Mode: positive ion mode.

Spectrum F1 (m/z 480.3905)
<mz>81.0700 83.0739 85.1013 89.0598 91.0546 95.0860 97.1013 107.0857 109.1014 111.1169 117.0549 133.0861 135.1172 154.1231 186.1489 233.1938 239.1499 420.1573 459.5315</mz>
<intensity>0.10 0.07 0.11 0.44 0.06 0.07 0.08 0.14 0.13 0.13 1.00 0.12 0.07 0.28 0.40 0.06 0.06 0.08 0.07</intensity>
<annotation>"C6H9+" "" "C6H13+" "" "C7H7+" "C7H11+" "C7H13+" "C8H11+" "C8H13+" "C8H15+" "C5H9O3+" "" "C10H15+" "C9H16NO+" "C10H20NO2+" "" "C10H23O6+" "" ""</annotation>
The ion is C25H54NO7+. Likely class: Carboxylic acids and derivatives. Estimated probability 0.99. Retention 693 s.

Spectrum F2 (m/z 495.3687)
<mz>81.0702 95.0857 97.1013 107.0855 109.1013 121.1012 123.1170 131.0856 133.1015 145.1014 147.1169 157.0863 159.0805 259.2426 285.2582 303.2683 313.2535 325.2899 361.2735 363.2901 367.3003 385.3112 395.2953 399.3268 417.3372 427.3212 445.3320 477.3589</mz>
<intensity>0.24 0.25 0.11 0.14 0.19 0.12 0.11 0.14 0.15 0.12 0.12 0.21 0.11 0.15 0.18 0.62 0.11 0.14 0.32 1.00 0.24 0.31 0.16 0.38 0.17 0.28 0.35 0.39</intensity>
<annotation>"C6H9+" "C7H11+" "C7H13+" "C8H11+" "C8H13+" "C9H13+" "C9H15+" "C10H11+" "C10H13+" "C11H13+" "C11H15+" "C8H13O3+" "C11H11O+" "C19H31+" "C21H33+" "C21H35O+ loss of C8H16O5" "" "" "C23H37O3+ loss of C6H14O3" "C23H39O3+ loss of C6H12O3" "C26H39O+ loss of C3H12O5" "C26H41O2+ loss of C3H10O4" "C27H39O2+ loss of C2H12O4" "C27H43O2+ loss of C2H8O4" "C27H45O3+ loss of C2H6O3" "C28H43O3+ loss of CH8O3" "C28H45O4+ loss of CH6O2" "C29H49O5+ loss of H2O"</annotation>
The ion is C29H51O6+. Estimated probability 0.98. Retention 711 s.

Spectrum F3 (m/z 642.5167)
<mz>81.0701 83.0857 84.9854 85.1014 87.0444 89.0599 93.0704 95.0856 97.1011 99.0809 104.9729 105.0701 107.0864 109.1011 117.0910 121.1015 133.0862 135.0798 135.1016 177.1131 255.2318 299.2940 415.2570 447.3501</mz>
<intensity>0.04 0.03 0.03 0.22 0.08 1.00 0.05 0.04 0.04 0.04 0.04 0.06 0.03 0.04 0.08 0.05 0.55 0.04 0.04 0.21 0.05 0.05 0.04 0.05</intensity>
<annotation>"" "" "" "C6H13+" "C4H7O2+" "C4H9O2+" "C7H9+" "C7H11+" "" "C6H11O+" "" "C8H9+" "" "C8H13+" "C6H13O2+" "C9H13+" "C6H13O3+" "C9H11O+" "C6H15O3+" "C8H17O4+" "C16H31O2+" "C19H39O2+" "" ""</annotation>
C33H72NO10+; most likely C33H68O10 as [M+NH4]+. No structure assigned. Likely class: Organooxygen compounds. Estimated probability 0.98. Retention 693 s.
Structure candidates for C33H68O10 [M+NH4]+, most likely first: CCCCCCCCCCCCCCCOCCOCCOCCOCCOCCOCCOCCOCCOCCO 48%; not listed 52%

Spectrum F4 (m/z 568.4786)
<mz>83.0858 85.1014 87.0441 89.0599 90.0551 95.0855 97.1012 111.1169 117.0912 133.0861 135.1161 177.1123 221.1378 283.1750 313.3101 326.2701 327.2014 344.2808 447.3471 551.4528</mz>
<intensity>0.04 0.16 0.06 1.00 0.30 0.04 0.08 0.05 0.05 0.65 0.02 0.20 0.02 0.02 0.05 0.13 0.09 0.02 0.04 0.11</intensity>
<annotation>"C6H11+" "C6H13+" "C4H7O2+" "" "" "C7H11+" "C7H13+" "C8H15+" "C6H13O2+" "" "" "" "" "" "" "" "C14H31O8+" "" "" "C30H63O8+ loss of NH3"</annotation>
The ion is C30H66NO8+. Likely class: Organooxygen compounds. Estimated probability 1.00. Retention 710 s.

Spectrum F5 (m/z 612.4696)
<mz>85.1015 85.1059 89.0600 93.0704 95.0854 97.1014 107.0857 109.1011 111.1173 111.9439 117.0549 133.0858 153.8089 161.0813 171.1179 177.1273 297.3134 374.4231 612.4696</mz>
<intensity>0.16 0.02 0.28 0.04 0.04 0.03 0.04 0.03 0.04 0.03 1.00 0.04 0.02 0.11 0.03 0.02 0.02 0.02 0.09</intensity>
<annotation>"C6H13+" "" "C4H9O2+" "" "" "" "" "" "" "" "C5H9O3+" "" "" "C7H13O4+" "" "" "" "" "C31H66NO10+ precursor"</annotation>
C31H66NO10+; most likely C31H62O10 as [M+NH4]+. No structure assigned. Likely class: Carboxylic acids and derivatives. Estimated probability 0.97. Retention 689 s.
Structure candidates for C31H62O10 [M+NH4]+, most likely first: CCCCCCCCCCCCCCOCCOCCOCCOCCOCCOCCOCCOCC(=O)OC (in silico) 20%; not listed 80%

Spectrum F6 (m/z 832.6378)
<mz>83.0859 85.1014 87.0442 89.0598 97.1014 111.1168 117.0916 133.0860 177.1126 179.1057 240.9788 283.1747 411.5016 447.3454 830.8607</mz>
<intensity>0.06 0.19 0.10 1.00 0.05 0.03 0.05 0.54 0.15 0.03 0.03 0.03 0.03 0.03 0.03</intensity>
<annotation>"C6H11+" "C6H13+" "C4H7O2+" "C4H9O2+" "C7H13+" "" "C6H13O2+" "C6H13O3+" "C8H17O4+" "" "" "" "" "" ""</annotation>
C42H90NO14+; most likely C42H86O14 as [M+NH4]+. No structure assigned. Likely class: Organooxygen compounds. Estimated probability 0.95. Retention 705 s.
Structure candidates for C42H86O14 [M+NH4]+, most likely first: CCCCCCCCCCCCCCCCOCCOCCOCCOCCOCCOCCOCCOCCOCCOCCOCCOCCOCCO 30%; not listed 70%

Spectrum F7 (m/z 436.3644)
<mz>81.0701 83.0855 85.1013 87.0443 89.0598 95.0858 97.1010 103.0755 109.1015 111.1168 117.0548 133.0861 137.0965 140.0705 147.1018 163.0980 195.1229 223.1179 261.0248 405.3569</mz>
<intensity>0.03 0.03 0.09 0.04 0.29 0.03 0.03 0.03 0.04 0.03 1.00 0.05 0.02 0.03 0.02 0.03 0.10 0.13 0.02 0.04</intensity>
<annotation>"" "" "C6H13+" "" "" "" "" "" "" "" "C5H9O3+" "" "" "" "" "" "C8H19O5+" "C9H19O6+" "" ""</annotation>
C23H50NO6+; most likely C23H46O6 as [M+NH4]+. No structure assigned. Estimated probability 0.96. Retention 694 s.
Structure candidates for C23H46O6 [M+NH4]+, most likely first: CCCCCCCCCCCCCCOCCOCCOCCOCC(=O)OC (in silico) 20%; not listed 80%

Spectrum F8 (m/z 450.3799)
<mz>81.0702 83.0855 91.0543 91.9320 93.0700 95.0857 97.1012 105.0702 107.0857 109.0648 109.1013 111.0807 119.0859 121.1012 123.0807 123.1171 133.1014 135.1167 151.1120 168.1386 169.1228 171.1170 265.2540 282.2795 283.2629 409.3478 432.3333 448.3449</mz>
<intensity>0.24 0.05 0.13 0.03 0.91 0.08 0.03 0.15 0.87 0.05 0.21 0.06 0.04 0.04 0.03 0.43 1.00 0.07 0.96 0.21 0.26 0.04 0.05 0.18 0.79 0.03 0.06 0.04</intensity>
<annotation>"C6H9+" "C6H11+" "C7H7+" "" "C7H9+" "C7H11+" "" "C8H9+" "C8H11+" "C7H9O+" "C8H13+" "C7H11O+" "C9H11+" "" "" "C9H15+" "C10H13+" "C10H15+" "C10H15O+" "C10H18NO+" "C10H17O2+" "" "" "" "" "" "" ""</annotation>
The ion is C24H52NO6+. Likely class: Fatty Acyls. Estimated probability 0.97. Retention 687 s.

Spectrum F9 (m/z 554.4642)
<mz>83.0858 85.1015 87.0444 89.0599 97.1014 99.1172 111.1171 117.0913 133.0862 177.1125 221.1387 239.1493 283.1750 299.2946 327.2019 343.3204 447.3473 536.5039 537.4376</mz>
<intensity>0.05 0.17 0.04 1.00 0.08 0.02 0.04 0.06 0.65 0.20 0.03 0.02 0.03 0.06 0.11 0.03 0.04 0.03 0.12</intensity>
<annotation>"C6H11+" "C6H13+" "C4H7O2+" "" "C7H13+" "C7H15+" "C8H15+" "C6H13O2+" "" "" "" "C10H23O6+" "C12H27O7+" "" "C14H31O8+" "" "" "" "C29H61O8+ loss of NH3"</annotation>
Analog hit: Polidocanol | CCCCCCCCCCCCOCCOCCOCCOCCOCCOCCOCCOCCOCCO | [M+NH4]+ | delta -46.0055 | -CH2O2. So [M+NH4]+ of C29H60O8. The scaffold is a hypothesis. Retention 694 s.

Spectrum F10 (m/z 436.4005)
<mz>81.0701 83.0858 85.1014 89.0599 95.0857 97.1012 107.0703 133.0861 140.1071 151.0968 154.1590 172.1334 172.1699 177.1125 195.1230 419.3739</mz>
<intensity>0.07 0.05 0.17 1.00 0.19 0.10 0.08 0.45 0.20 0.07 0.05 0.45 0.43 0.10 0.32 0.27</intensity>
<annotation>"C6H9+" "C6H11+" "C6H13+" "" "C7H11+" "C7H13+" "C4H11O3+" "" "" "C6H15O4+" "C10H20N+" "C9H18NO2+" "C10H22NO+" "" "C8H19O5+" "C24H51O5+ loss of NH3"</annotation>
The ion is C24H54NO5+. Likely class: Organooxygen compounds. Estimated probability 0.99. Retention 713 s.

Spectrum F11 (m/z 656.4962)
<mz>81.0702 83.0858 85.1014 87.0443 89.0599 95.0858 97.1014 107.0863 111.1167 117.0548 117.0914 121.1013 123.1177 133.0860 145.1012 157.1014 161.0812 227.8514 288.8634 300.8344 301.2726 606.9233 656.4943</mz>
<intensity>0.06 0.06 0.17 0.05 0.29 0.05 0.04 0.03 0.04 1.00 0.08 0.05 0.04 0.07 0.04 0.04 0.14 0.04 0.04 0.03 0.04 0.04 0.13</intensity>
<annotation>"C6H9+" "C6H11+" "C6H13+" "C4H7O2+" "C4H9O2+" "C7H11+" "C7H13+" "" "C8H15+" "C5H9O3+" "C6H13O2+" "C9H13+" "" "C6H13O3+" "" "" "C7H13O4+" "" "" "" "" "" "C33H70NO11+ precursor"</annotation>
C33H70NO11+; most likely C33H66O11 as [M+NH4]+. No structure assigned. Likely class: Carboxylic acids and derivatives. Estimated probability 0.97. Retention 688 s.
Structure candidates for C33H66O11 [M+NH4]+, most likely first: CCCCCCCCCCCCCCOCCOCCOCCOCCOCCOCCOCCOCCOCC(=O)OC (in silico) 15%; not listed 85%

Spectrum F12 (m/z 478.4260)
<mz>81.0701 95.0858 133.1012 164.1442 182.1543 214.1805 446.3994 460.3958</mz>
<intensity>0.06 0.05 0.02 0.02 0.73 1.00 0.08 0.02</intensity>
<annotation>"C6H9+" "C7H11+" "" "" "C11H20NO+" "C12H24NO2+" "C29H52NO2+ loss of CH4O" ""</annotation>
C30H56NO3+; most likely C30H55NO3 as [M+H]+. No structure assigned. Estimated probability 0.95. Retention 751 s.

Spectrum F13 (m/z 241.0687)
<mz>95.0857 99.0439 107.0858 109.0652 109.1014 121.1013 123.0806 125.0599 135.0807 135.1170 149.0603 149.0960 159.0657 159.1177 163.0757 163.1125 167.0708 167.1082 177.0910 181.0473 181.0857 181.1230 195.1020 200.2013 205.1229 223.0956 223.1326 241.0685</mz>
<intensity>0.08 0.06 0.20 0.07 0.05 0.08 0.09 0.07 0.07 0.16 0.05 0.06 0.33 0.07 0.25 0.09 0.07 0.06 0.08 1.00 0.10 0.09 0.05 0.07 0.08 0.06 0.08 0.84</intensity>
<annotation>"C7H11+ loss of C2H3NaO6" "C5H7O2+ loss of C4H7NaO4" "" "C7H9O+ loss of C2H5NaO5" "" "" "C8H11O+ loss of CH3NaO5" "C7H9O2+ loss of C2H5NaO4" "" "" "C9H9O2+ loss of H5NaO4" "" "C7H11O4+ loss of C2H3NaO2" "" "" "" "C9H11O3+ loss of H3NaO3" "" "" "C7H10NaO4+ loss of C2H4O2" "" "" "" "" "" "" "" "C9H14NaO6+ precursor"</annotation>
The ion is C9H14NaO6+. Estimated probability 0.91. Retention 887 s.
Structure candidates for C9H14O6 [M+Na]+, most likely first: triacetin, CC(=O)OCC(COC(C)=O)OC(C)=O 32%; not listed 68%

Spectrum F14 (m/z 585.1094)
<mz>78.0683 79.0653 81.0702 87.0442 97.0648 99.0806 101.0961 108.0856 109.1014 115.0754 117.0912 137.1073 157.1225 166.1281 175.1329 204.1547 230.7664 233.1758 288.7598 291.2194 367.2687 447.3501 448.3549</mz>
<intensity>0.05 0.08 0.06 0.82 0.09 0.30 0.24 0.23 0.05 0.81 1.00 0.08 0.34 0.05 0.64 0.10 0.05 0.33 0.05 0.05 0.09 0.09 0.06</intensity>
<annotation>"" "" "C6H9+" "C4H7O2+" "C6H9O+" "C6H11O+" "C6H13O+" "" "C8H13+" "C6H11O2+" "C6H13O2+" "" "C9H17O2+" "" "" "" "" "" "" "" "" "" ""</annotation>
Best formula C24H24O17 as [M+H]+; not identified further. Retention 769 s.

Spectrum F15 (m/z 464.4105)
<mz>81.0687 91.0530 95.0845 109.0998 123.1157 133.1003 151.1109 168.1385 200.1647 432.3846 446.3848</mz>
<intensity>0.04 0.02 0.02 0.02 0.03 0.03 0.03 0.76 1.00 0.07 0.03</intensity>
<annotation>"" "" "" "" "" "" "" "C10H18NO+" "C11H22NO2+" "C28H50NO2+ loss of CH4O" ""</annotation>
The ion is C29H54NO3+. Estimated probability 0.98. Retention 734 s.

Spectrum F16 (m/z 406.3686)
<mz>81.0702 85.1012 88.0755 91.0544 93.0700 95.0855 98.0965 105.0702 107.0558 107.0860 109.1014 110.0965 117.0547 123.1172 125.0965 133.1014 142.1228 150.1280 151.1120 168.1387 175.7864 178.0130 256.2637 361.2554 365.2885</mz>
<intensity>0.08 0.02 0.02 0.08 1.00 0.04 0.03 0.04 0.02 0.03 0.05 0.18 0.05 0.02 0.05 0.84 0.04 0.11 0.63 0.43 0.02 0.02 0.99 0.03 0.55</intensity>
<annotation>"C6H9+" "" "" "C7H7+" "C7H9+" "" "" "C8H9+" "" "" "C8H13+" "C7H12N+" "" "" "C8H13O+" "C10H13+" "C8H16NO+" "C10H16N+" "C10H15O+" "C10H18NO+" "" "" "C16H34NO+ loss of C10H14O" "" ""</annotation>
The ion is C26H48NO2+. Estimated probability 0.96. Retention 702 s.

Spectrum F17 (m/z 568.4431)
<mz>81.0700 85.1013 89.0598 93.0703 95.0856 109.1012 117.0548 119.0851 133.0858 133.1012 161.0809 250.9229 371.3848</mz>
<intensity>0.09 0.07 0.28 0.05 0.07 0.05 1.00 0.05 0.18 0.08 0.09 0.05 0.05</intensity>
<annotation>"C6H9+" "C6H13+" "C4H9O2+" "C7H9+" "C7H11+" "C8H13+" "C5H9O3+" "C9H11+" "C6H13O3+" "C10H13+" "C7H13O4+" "" ""</annotation>
C29H62NO9+; most likely C29H58O9 as [M+NH4]+. No structure assigned. Likely class: Carboxylic acids and derivatives. Estimated probability 0.94. Retention 690 s.
Structure candidates for C29H58O9 [M+NH4]+, most likely first: CCCCCCCCCCCCCCOCCOCCOCCOCCOCCOCCOCC(=O)OC (in silico) 21%; not listed 79%

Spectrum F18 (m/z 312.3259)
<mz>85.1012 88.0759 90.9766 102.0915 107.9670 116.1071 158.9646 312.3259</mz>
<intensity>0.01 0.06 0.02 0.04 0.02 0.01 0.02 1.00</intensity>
<annotation>"C6H13+" "C4H10NO+" "" "C5H12NO+" "" "C6H14NO+ loss of C14H28" "" "C20H42NO+ precursor"</annotation>
C20H42NO+; most likely C20H41NO as [M+H]+. No structure assigned. Estimated probability 0.98. Retention 746 s.
Structure candidates for C20H41NO [M+H]+, most likely first: Icosanamide, CCCCCCCCCCCCCCCCCCCC(N)=O 22%; N-octadecylacetamide, CCCCCCCCCCCCCCCCCCNC(C)=O 4%; not listed 74%

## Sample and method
Species named by the depositors: Coral reef
Study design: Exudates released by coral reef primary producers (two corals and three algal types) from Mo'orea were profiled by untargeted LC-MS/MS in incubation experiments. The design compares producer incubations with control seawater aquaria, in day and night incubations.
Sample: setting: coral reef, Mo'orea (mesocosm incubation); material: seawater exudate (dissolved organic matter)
Dataset: IIN - Coral Reef Metabolites Moorea
Keywords: GNPS, iin, coral reef, Moorea
